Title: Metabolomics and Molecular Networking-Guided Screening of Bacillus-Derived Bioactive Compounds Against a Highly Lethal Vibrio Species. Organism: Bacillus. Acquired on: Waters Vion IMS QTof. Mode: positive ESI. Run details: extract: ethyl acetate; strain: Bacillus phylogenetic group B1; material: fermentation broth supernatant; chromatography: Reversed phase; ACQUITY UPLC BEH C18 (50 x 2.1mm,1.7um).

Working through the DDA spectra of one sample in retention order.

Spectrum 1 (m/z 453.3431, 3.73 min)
96.081|0.076 "C6H10N+"
113.108|0.072 "C6H13N2+"
114.092|0.633 "C6H12NO+"
209.165|1.000 "C12H21N2O+"
226.191|0.244 "C12H24N3O+"
227.175|0.266 "C12H23N2O2+"
228.159|0.478 "C12H22NO3+"
321.265|0.184 "C18H33N4O+ (C6H12O3 lost)"
322.249|0.768 "C18H32N3O2+ (C6H13NO2 lost)"
323.253|0.093
339.275|0.247 "C18H35N4O2+ (C6H10O2 lost)"
340.260|0.185 "C18H34N3O3+ (C6H11NO lost)"
341.244|0.332 "C18H33N2O4+ (C6H12N2 lost)"
378.208|0.083
434.348|0.150
435.333|0.344 "C24H43N4O3+ (H2O lost)"
436.323|0.145
453.346|0.291 "C24H45N4O4+ precursor"
Annotation: Ion formula C24H45N4O4+; adduct and structure open. Likely class: Lactams. Estimated probability 0.99.

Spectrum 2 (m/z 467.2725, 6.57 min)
72.080|0.035
186.149|0.096 "C10H20NO2+"
254.137|0.192 "C11H21NNaO4+"
276.118|0.047
354.189|1.000 "C16H29NNaO6+ (C6H11NO lost)"
467.273|0.296 "C22H40N2NaO7+ precursor"
Annotation: Likely formula C22H40N2O7 ([M+Na]+, ion C22H40N2NaO7+). Likely class: Peptidomimetics. Estimated probability 0.98.

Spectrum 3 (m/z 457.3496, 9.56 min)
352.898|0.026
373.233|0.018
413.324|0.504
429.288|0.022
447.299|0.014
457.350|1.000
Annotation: Ion formula C24H50NaO6+; adduct and structure open. Likely class: Organooxygen compounds. Estimated probability 0.91.
Ranked candidates for C24H50O6 [M+Na]+: CCCCCCCCCCCCCCOCCOCCOCCOCCOCCO (0.38); CCCCCCCCCCCCOCC(C)OCC(C)OCCOCCOCCO (0.04); other (0.58)

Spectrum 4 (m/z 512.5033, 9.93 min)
253.264|0.090
256.264|0.372 "C16H34NO+"
281.295|0.305
283.263|0.775 "C18H35O2+"
310.310|1.000 "C20H40NO+"
311.314|0.070
387.248|0.235
430.302|0.038
430.915|0.080
438.190|0.164
466.538|0.029
485.358|0.042
496.567|0.048
497.278|0.069
509.498|0.025
512.505|0.243 "C32H66NO3+ precursor"
Annotation: Ion formula C32H66NO3+; adduct and structure open. Estimated probability 0.97.

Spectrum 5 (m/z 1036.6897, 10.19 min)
455.288|0.056
483.341|0.029
568.370|0.014
578.416|0.014
582.411|0.014
596.429|0.041
667.438|0.059
685.448|0.443
691.499|0.014
709.510|0.041
808.580|0.015
877.597|0.025
905.595|0.044
937.622|0.057 "C48H85N6O12+ (C5H9NO lost)"
1008.698|0.031 "C52H94N7O12+ (CO lost)"
1018.679|0.186 "C53H92N7O12+ (H2O lost)"
1023.680|0.022
1036.690|1.000 "C53H94N7O13+ precursor"
Annotation: Ion formula C53H94N7O13+; adduct and structure open. Likely class: Peptidomimetics. Estimated probability 1.00.
